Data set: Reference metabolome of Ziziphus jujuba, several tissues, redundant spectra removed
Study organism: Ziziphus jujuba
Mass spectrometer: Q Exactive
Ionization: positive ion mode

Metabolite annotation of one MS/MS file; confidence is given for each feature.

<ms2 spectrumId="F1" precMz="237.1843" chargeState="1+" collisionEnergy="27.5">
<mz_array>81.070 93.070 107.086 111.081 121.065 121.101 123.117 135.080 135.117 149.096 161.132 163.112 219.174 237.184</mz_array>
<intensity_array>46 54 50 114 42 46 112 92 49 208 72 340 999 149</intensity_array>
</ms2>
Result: Ion C15H25O2+, likely [M+H]+ of C15H24O2; structure open. Class: Prenol lipids. (p = 0.96).
Chance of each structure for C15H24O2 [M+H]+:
  CC1=CC2C(CC1=O)C(C)CC(O)C2C(C)C 0.24
  Carissone, CC1=C2CC(C(C)(C)O)CCC2(C)CCC1=O 0.21
  11-hydroxyeremophil-1(10)-en-2-one, CC1CC(=O)C=C2CCC(C(C)(C)O)CC21C 0.04
  CC1CC(=O)C2=C1CC(C(C)(C)O)CCC2C 0.03
  not listed 0.48
Fragment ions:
  237.184 = C15H25O2+ precursor
  219.174 = C15H23O+
  163.112 = C11H15O+
  161.132 = C12H17+
  149.096 = C10H13O+
  135.117 = C10H15+
  135.080 = C9H11O+
  123.117 = C9H15+
  121.101 = C9H13+
  121.065 = C8H9O+
  111.081 = C7H11O+
  107.086 = C8H11+
  93.070 = C7H9+
  81.070 = C6H9+

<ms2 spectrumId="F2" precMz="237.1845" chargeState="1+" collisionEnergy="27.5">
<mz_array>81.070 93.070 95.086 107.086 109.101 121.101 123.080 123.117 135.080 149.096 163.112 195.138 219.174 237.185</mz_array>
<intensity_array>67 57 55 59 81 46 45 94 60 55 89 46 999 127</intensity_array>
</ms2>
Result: Ion C15H25O2+, likely [M+H]+ of C15H24O2; structure open. (p = 0.96).
Chance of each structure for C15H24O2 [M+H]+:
  CC1=CC2C(CC1=O)C(C)CC(O)C2C(C)C 0.24
  Carissone, CC1=C2CC(C(C)(C)O)CCC2(C)CCC1=O 0.21
  11-hydroxyeremophil-1(10)-en-2-one, CC1CC(=O)C=C2CCC(C(C)(C)O)CC21C 0.04
  CC1CC(=O)C2=C1CC(C(C)(C)O)CCC2C 0.03
  not listed 0.48
Fragment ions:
  237.185 = C15H25O2+ precursor
  219.174 = C15H23O+
  195.138 = C12H19O2+
  163.112 = C11H15O+
  149.096 = C10H13O+
  135.080 = C9H11O+
  123.117 = C9H15+
  123.080 = C8H11O+
  121.101 = C9H13+
  109.101 = C8H13+
  107.086 = C8H11+
  95.086 = C7H11+
  93.070 = C7H9+
  81.070 = C6H9+

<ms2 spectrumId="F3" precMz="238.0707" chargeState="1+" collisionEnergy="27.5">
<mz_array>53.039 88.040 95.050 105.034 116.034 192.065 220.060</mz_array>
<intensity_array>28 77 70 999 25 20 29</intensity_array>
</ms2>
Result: Composition C11H12NO5+; not identified further. (p = 1.00).
Fragment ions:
  105.034 = C7H5O+
  95.050 = C6H7O+
  88.040 = C3H6NO2+

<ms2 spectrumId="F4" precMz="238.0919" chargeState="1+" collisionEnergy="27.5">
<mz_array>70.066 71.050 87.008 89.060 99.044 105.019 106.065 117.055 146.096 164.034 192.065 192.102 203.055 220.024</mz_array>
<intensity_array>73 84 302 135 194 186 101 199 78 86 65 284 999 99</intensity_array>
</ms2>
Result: Ion C8H16NO7+, likely [M+NH4]+ of C8H12O7; structure open. (p = 0.98).
Fragment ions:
  203.055 = C8H11O6+
  117.055 = C5H9O3+
  105.019 = C3H5O4+
  99.044 = C5H7O2+
  89.060 = C4H9O2+
  87.008 = C3H3O3+
  71.050 = C4H7O+

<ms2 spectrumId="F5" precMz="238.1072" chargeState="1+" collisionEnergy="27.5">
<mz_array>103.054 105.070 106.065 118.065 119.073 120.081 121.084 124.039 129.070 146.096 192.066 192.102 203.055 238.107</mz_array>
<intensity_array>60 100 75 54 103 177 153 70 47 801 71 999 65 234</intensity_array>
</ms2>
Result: Ion C12H16NO4+, likely [M+H]+ of C12H15NO4; structure open. (p = 0.95).
Chance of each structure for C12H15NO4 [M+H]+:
  1-carboxyethylphenylalanine, CC(NC(Cc1ccccc1)C(=O)O)C(=O)O 0.30
  not listed 0.70
Fragment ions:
  238.107 = C12H16NO4+ precursor
  192.102 = C11H14NO2+
  192.066 = C10H10NO3+
  146.096 = C10H12N+
  129.070 = C10H9+
  124.039 = C6H6NO2+
  120.081 = C8H10N+
  119.073 = C8H9N+•
  118.065 = C8H8N+
  106.065 = C7H8N+
  105.070 = C8H9+
  103.054 = C8H7+

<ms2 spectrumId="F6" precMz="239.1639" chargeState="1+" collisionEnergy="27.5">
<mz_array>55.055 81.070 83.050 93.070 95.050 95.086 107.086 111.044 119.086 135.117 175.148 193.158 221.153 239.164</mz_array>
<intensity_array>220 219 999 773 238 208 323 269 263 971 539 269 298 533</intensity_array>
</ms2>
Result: Composition C14H23O3+; not identified further. (p = 1.00).
Fragment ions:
  239.164 = C14H23O3+ precursor
  221.153 = C14H21O2+
  193.158 = C13H21O+
  175.148 = C13H19+
  135.117 = C10H15+
  119.086 = C9H11+
  111.044 = C6H7O2+
  107.086 = C8H11+
  95.086 = C7H11+
  95.050 = C6H7O+
  93.070 = C7H9+
  83.050 = C5H7O+
  81.070 = C6H9+
  55.055 = C4H7+

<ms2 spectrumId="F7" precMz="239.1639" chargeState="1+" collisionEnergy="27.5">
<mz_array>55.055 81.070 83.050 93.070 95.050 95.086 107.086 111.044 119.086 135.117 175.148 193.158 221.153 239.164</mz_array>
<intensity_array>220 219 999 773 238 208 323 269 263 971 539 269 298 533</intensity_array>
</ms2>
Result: Composition C14H23O3+; not identified further. (p = 1.00).
Fragment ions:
  239.164 = C14H23O3+ precursor
  221.153 = C14H21O2+
  193.158 = C13H21O+
  175.148 = C13H19+
  135.117 = C10H15+
  119.086 = C9H11+
  111.044 = C6H7O2+
  107.086 = C8H11+
  95.086 = C7H11+
  95.050 = C6H7O+
  93.070 = C7H9+
  83.050 = C5H7O+
  81.070 = C6H9+
  55.055 = C4H7+

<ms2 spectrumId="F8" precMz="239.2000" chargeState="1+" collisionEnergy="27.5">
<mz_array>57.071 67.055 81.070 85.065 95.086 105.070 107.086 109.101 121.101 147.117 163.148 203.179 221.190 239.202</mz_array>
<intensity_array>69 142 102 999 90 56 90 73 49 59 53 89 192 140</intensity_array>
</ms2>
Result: Ion C15H27O2+, likely [M+H]+ of C15H26O2; structure open. (p = 0.92).
Fragment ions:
  239.202 = C15H27O2+ precursor
  221.190 = C15H25O+
  203.179 = C15H23+
  163.148 = C12H19+
  121.101 = C9H13+
  109.101 = C8H13+
  107.086 = C8H11+
  105.070 = C8H9+
  95.086 = C7H11+
  85.065 = C5H9O+
  81.070 = C6H9+
  67.055 = C5H7+
  57.071 = C4H9+

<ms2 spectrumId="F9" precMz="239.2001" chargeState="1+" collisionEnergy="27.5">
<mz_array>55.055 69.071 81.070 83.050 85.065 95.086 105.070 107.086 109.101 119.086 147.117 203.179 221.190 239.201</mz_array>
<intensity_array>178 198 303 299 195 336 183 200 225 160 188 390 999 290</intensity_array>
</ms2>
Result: Ion C15H27O2+, likely [M+H]+ of C15H26O2; structure open. (p = 0.95).
Fragment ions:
  239.201 = C15H27O2+ precursor
  221.190 = C15H25O+
  203.179 = C15H23+
  119.086 = C9H11+
  109.101 = C8H13+
  107.086 = C8H11+
  105.070 = C8H9+
  95.086 = C7H11+
  85.065 = C5H9O+
  83.050 = C5H7O+
  81.070 = C6H9+
  69.071 = C5H9+
  55.055 = C4H7+

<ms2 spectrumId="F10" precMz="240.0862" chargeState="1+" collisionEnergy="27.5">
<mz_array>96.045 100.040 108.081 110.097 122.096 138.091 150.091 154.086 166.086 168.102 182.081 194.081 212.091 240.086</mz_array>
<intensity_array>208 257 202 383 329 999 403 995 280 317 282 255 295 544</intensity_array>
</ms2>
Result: Composition C11H14NO5+; not identified further. (p = 0.99).
Fragment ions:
  240.086 = C11H14NO5+ precursor
  212.091 = C10H14NO4+
  194.081 = C10H12NO3+
  182.081 = C9H12NO3+
  168.102 = C9H14NO2+
  166.086 = C9H12NO2+
  154.086 = C8H12NO2+
  150.091 = C9H12NO+
  138.091 = C8H12NO+
  122.096 = C8H12N+
  110.097 = C7H12N+
  108.081 = C7H10N+
  100.040 = C4H6NO2+
  96.045 = C5H6NO+

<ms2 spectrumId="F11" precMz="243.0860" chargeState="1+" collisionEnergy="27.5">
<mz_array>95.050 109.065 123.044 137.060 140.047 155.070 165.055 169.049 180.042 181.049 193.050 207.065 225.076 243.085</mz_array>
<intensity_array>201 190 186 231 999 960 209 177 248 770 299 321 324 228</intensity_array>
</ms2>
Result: Ion C11H15O6+, likely [M+H]+ of C11H14O6; structure open. Class: Organooxygen compounds. (p = 0.98).
Chance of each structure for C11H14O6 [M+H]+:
  2,3-dihydroxy-1-(4-hydroxy-3,5-dimethoxyphenyl)propan-1-one, COc1cc(C(=O)C(O)CO)cc(OC)c1O 0.48
  methyl 2-hydroxy-2-(4-hydroxy-3,5-dimethoxyphenyl)acetate, COC(=O)C(O)c1cc(OC)c(O)c(OC)c1 0.04
  not listed 0.48
Fragment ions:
  243.085 = C11H15O6+ precursor
  225.076 = C11H13O5+
  207.065 = C11H11O4+
  193.050 = C10H9O4+
  181.049 = C9H9O4+
  180.042 = C9H8O4+•
  169.049 = C8H9O4+
  165.055 = C9H9O3+
  155.070 = C8H11O3+
  140.047 = C7H8O3+•
  137.060 = C8H9O2+
  123.044 = C7H7O2+
  109.065 = C7H9O+
  95.050 = C6H7O+

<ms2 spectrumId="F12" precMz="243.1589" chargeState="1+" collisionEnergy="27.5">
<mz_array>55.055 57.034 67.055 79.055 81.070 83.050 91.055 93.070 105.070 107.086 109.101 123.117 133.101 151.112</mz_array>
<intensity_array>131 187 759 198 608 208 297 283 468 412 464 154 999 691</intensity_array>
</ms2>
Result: Composition C13H23O4+; not identified further. (p = 1.00).
Chance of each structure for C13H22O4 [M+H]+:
  O=C(CCCCCCCC1CO1)OCC1CO1 (in silico) 0.08
  not listed 0.92
Fragment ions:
  151.112 = C10H15O+
  133.101 = C10H13+
  123.117 = C9H15+
  109.101 = C8H13+
  107.086 = C8H11+
  105.070 = C8H9+
  93.070 = C7H9+
  91.055 = C7H7+
  83.050 = C5H7O+
  81.070 = C6H9+
  79.055 = C6H7+
  67.055 = C5H7+
  57.034 = C3H5O+
  55.055 = C4H7+

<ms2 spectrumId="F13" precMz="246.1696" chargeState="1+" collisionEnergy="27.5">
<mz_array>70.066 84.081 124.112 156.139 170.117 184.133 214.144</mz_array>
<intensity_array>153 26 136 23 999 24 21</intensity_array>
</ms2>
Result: Composition C12H24NO4+; not identified further. (p = 1.00).
Fragment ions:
  170.117 = C9H16NO2+
  124.112 = C8H14N+
  70.066 = C4H8N+

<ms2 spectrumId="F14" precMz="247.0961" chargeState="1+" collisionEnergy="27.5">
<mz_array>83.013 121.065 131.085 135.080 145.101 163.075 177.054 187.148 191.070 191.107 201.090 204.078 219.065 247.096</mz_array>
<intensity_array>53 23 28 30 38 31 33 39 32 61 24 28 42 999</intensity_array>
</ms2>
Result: Composition C14H15O4+; not identified further. (p = 0.99).
Fragment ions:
  247.096 = C14H15O4+ precursor
  219.065 = C12H11O4+
  204.078 = C12H12O3+•
  201.090 = C13H13O2+
  191.107 = C12H15O2+
  191.070 = C11H11O3+
  177.054 = C10H9O3+
  163.075 = C10H11O2+
  145.101 = C11H13+
  135.080 = C9H11O+
  131.085 = C10H11+
  121.065 = C8H9O+
  83.013 = C4H3O2+

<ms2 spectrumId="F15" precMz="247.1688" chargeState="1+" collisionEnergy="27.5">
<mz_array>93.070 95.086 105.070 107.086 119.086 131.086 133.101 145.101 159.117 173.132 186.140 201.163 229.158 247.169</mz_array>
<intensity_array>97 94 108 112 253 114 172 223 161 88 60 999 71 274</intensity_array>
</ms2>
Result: Ion C16H23O2+, likely [M+H]+ of C16H22O2; structure open. (p = 0.78).
Fragment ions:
  247.169 = C16H23O2+ precursor
  229.158 = C16H21O+
  201.163 = C15H21+
  173.132 = C13H17+
  159.117 = C12H15+
  145.101 = C11H13+
  133.101 = C10H13+
  131.086 = C10H11+
  119.086 = C9H11+
  107.086 = C8H11+
  105.070 = C8H9+
  95.086 = C7H11+
  93.070 = C7H9+

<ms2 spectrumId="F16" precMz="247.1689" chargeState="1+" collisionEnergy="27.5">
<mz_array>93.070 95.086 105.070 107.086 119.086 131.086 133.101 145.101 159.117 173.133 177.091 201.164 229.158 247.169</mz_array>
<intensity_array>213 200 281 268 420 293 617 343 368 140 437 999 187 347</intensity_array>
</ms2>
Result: Ion C16H23O2+, likely [M+H]+ of C16H22O2; structure open. (p = 0.79).
Fragment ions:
  247.169 = C16H23O2+ precursor
  229.158 = C16H21O+
  201.164 = C15H21+
  177.091 = C11H13O2+
  173.133 = C13H17+
  159.117 = C12H15+
  145.101 = C11H13+
  133.101 = C10H13+
  131.086 = C10H11+
  119.086 = C9H11+
  107.086 = C8H11+
  105.070 = C8H9+
  95.086 = C7H11+
  93.070 = C7H9+

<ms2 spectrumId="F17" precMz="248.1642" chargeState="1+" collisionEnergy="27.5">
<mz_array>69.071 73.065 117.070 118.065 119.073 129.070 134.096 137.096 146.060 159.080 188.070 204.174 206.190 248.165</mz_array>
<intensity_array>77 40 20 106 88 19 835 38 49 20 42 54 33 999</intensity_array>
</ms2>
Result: Composition C15H22NO2+; not identified further. (p = 0.96).
Fragment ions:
  248.165 = C15H22NO2+ precursor
  204.174 = C14H22N+
  146.060 = C9H8NO+
  137.096 = C9H13O+
  134.096 = C9H12N+
  119.073 = C8H9N+•
  118.065 = C8H8N+
  73.065 = C4H9O+
  69.071 = C5H9+

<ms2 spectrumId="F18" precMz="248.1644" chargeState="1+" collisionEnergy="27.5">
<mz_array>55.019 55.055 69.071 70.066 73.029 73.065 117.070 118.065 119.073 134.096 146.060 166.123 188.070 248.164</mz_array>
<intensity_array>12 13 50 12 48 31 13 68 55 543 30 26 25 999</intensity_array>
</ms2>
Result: Composition C15H22NO2+; not identified further. (p = 0.96).
Fragment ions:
  248.164 = C15H22NO2+ precursor
  166.123 = C10H16NO+
  146.060 = C9H8NO+
  134.096 = C9H12N+
  119.073 = C8H9N+•
  118.065 = C8H8N+
  73.065 = C4H9O+
  73.029 = C3H5O2+
  69.071 = C5H9+

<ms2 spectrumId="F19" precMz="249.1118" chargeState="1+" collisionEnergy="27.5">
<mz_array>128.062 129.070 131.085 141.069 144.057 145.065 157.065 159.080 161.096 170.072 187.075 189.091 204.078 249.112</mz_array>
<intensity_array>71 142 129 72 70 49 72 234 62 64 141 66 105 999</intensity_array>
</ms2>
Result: Composition C14H17O4+; not identified further. (p = 1.00).
Fragment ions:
  249.112 = C14H17O4+ precursor
  204.078 = C12H12O3+•
  189.091 = C12H13O2+
  187.075 = C12H11O2+
  170.072 = C12H10O+•
  161.096 = C11H13O+
  159.080 = C11H11O+
  157.065 = C11H9O+
  145.065 = C10H9O+
  144.057 = C10H8O+•
  141.069 = C11H9+
  131.085 = C10H11+
  129.070 = C10H9+
  128.062 = C10H8+•

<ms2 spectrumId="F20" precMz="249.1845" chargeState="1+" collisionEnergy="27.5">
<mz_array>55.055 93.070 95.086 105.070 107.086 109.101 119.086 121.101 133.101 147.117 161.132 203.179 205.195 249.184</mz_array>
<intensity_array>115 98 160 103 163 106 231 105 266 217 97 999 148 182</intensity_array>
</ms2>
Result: Ion C16H25O2+, likely [M+H]+ of C16H24O2; structure open. (p = 0.91).
Fragment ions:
  249.184 = C16H25O2+ precursor
  205.195 = C15H25+
  203.179 = C15H23+
  161.132 = C12H17+
  147.117 = C11H15+
  133.101 = C10H13+
  121.101 = C9H13+
  119.086 = C9H11+
  109.101 = C8H13+
  107.086 = C8H11+
  105.070 = C8H9+
  95.086 = C7H11+
  93.070 = C7H9+
  55.055 = C4H7+

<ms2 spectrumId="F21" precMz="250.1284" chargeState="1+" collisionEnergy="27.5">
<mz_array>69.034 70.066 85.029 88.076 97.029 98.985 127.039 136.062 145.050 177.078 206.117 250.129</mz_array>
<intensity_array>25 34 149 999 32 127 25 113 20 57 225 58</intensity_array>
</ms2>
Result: Ion C10H20NO6+, likely [M+H]+ of C10H19NO6; structure open. (p = 0.91).
Chance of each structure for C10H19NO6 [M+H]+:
  2-(hydroxymethyl)-6-morpholin-4-yloxane-3,4,5-triol, OCC1OC(N2CCOCC2)C(O)C(O)C1O 0.09
  N-[3,4,5-trihydroxy-6-(hydroxymethyl)oxan-2-yl]butanamide, CCCC(=O)NC1OC(CO)C(O)C(O)C1O 0.03
  not listed 0.88
Fragment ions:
  250.129 = C10H20NO6+ precursor
  88.076 = C4H10NO+
  85.029 = C4H5O2+

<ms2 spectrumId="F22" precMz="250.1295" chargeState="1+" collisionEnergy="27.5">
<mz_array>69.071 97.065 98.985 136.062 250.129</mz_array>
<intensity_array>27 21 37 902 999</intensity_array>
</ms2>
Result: Composition C11H16N5O2+; not identified further. (p = 0.98).
Fragment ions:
  250.129 = C11H16N5O2+ precursor
  136.062 = C5H6N5+

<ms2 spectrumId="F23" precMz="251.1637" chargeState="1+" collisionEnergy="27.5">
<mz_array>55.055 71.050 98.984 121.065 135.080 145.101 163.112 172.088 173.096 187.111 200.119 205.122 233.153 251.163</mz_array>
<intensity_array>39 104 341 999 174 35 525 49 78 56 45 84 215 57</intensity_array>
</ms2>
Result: Ion C15H23O3+, likely [M+H]+ of C15H22O3; structure open. (p = 0.96).
Fragment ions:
  251.163 = C15H23O3+ precursor
  233.153 = C15H21O2+
  205.122 = C13H17O2+
  187.111 = C13H15O+
  173.096 = C12H13O+
  163.112 = C11H15O+
  135.080 = C9H11O+
  121.065 = C8H9O+
  71.050 = C4H7O+

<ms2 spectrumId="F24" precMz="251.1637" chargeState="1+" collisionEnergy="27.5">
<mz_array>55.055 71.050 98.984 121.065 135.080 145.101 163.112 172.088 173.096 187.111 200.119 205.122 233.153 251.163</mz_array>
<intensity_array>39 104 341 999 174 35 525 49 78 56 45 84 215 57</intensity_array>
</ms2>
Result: Ion C15H23O3+, likely [M+H]+ of C15H22O3; structure open. (p = 0.96).
Fragment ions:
  251.163 = C15H23O3+ precursor
  233.153 = C15H21O2+
  205.122 = C13H17O2+
  187.111 = C13H15O+
  173.096 = C12H13O+
  163.112 = C11H15O+
  135.080 = C9H11O+
  121.065 = C8H9O+
  71.050 = C4H7O+

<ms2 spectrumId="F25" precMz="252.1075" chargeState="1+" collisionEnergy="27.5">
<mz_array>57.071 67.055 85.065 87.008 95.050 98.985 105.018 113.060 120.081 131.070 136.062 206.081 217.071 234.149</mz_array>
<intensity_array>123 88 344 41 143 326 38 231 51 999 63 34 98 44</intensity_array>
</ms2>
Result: Ion C9H18NO7+, likely [M+NH4]+ of C9H14O7; structure open. (p = 0.90).
Fragment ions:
  217.071 = C9H13O6+
  131.070 = C6H11O3+
  113.060 = C6H9O2+
  95.050 = C6H7O+
  87.008 = C3H3O3+
  85.065 = C5H9O+
  67.055 = C5H7+
  57.071 = C4H9+

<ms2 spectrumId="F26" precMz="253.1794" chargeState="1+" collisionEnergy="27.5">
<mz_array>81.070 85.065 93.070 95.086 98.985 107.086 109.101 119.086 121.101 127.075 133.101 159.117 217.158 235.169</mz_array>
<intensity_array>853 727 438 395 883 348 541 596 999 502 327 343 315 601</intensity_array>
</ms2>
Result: Ion C15H25O3+, likely [M+H]+ of C15H24O3; structure open. (p = 0.94).
Chance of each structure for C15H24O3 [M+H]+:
  tricinonoic acid, C=C(C=CC(CCC(C)=O)C(C)C)CCC(=O)O 0.15
  7-methylidene-10-oxo-4-propan-2-ylundec-5-enoic acid, C=C(C=CC(CCC(=O)O)C(C)C)CCC(C)=O 0.08
  not listed 0.77
Fragment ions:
  235.169 = C15H23O2+
  217.158 = C15H21O+
  159.117 = C12H15+
  133.101 = C10H13+
  127.075 = C7H11O2+
  121.101 = C9H13+
  119.086 = C9H11+
  109.101 = C8H13+
  107.086 = C8H11+
  95.086 = C7H11+
  93.070 = C7H9+
  85.065 = C5H9O+
  81.070 = C6H9+

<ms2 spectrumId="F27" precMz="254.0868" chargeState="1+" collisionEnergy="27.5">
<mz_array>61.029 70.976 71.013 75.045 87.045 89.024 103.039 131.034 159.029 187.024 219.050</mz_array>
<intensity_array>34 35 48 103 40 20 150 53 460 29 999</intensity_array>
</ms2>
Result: Ion C8H16NO8+, likely [M+NH4]+ of C8H12O8; structure open. (p = 0.99).
Chance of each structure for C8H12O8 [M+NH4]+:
  COC(=O)C(O)C(O)(C(=O)OC)C(=O)OC (in silico) 0.13
  COC(=O)C(O)C(O)(CC(=O)O)C(=O)OC 0.09
  not listed 0.78
Fragment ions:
  219.050 = C8H11O7+
  159.029 = C6H7O5+
  131.034 = C5H7O4+
  103.039 = C4H7O3+
  87.045 = C4H7O2+
  75.045 = C3H7O2+
  71.013 = C3H3O2+

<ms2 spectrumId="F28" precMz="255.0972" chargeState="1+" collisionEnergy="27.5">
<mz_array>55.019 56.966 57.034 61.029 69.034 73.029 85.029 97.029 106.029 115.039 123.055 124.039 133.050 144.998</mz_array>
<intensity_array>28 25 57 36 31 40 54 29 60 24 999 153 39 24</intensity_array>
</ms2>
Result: Putatively Nicotinamide riboside (C11H15N2O5, [M]+): NC(=O)c1ccc[n+](C2OC(CO)C(O)C2O)c1.
Fragment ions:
  123.055 = C6H7N2O+
  106.029 = C6H4NO+
  97.029 = C5H5O2+
  85.029 = C4H5O2+
  73.029 = C3H5O2+
  69.034 = C4H5O+
  61.029 = C2H5O2+
  57.034 = C3H5O+
  55.019 = C3H3O+

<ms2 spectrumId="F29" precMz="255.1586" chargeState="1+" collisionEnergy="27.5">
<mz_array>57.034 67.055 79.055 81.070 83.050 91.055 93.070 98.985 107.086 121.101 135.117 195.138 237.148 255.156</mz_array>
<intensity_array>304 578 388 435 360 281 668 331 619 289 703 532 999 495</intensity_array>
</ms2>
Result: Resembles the [M+H-H2O]+ spectrum of FA 18:2;O3 (m/z 311.2217); the precursor differs by -C4H8. That gives C14H23O4+. The formula is firmer than the structure.
Fragment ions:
  237.148 = C14H21O3+
  195.138 = C12H19O2+
  135.117 = C10H15+
  121.101 = C9H13+
  107.086 = C8H11+
  93.070 = C7H9+
  91.055 = C7H7+
  83.050 = C5H7O+
  81.070 = C6H9+
  79.055 = C6H7+
  67.055 = C5H7+

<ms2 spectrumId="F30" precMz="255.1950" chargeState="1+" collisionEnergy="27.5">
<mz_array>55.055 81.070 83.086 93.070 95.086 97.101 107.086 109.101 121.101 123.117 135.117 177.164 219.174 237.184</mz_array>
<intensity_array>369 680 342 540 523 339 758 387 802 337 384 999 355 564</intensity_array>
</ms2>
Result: Composition C15H27O3+; not identified further. (p = 1.00).
Fragment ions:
  237.184 = C15H25O2+
  219.174 = C15H23O+
  177.164 = C13H21+
  135.117 = C10H15+
  123.117 = C9H15+
  121.101 = C9H13+
  109.101 = C8H13+
  107.086 = C8H11+
  97.101 = C7H13+
  95.086 = C7H11+
  93.070 = C7H9+
  83.086 = C6H11+
  81.070 = C6H9+
  55.055 = C4H7+

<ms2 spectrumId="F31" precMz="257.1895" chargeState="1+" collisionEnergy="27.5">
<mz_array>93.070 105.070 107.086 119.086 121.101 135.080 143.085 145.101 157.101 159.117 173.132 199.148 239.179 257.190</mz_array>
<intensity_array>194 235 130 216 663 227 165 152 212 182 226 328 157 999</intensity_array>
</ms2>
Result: Composition C18H25O+; not identified further. (p = 1.00).
Fragment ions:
  257.190 = C18H25O+ precursor
  239.179 = C18H23+
  199.148 = C15H19+
  173.132 = C13H17+
  159.117 = C12H15+
  157.101 = C12H13+
  145.101 = C11H13+
  143.085 = C11H11+
  135.080 = C9H11O+
  121.101 = C9H13+
  119.086 = C9H11+
  107.086 = C8H11+
  105.070 = C8H9+
  93.070 = C7H9+

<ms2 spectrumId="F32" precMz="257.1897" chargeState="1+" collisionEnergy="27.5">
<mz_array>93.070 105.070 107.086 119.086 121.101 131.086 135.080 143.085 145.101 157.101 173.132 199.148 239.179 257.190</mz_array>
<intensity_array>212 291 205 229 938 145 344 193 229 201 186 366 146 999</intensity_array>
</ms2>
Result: Composition C18H25O+; not identified further. (p = 1.00).
Fragment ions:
  257.190 = C18H25O+ precursor
  239.179 = C18H23+
  199.148 = C15H19+
  173.132 = C13H17+
  157.101 = C12H13+
  145.101 = C11H13+
  143.085 = C11H11+
  135.080 = C9H11O+
  131.086 = C10H11+
  121.101 = C9H13+
  119.086 = C9H11+
  107.086 = C8H11+
  105.070 = C8H9+
  93.070 = C7H9+

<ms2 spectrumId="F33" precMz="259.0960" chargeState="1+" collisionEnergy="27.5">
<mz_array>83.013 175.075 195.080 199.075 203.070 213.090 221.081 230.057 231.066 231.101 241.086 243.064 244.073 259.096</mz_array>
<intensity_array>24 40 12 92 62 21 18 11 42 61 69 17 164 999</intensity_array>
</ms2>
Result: Composition C15H15O4+; not identified further. (p = 1.00).
Fragment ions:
  259.096 = C15H15O4+ precursor
  244.073 = C14H12O4+•
  241.086 = C15H13O3+
  231.101 = C14H15O3+
  231.066 = C13H11O4+
  221.081 = C12H13O4+
  213.090 = C14H13O2+
  203.070 = C12H11O3+
  199.075 = C13H11O2+
  195.080 = C14H11O+
  175.075 = C11H11O2+
  83.013 = C4H3O2+
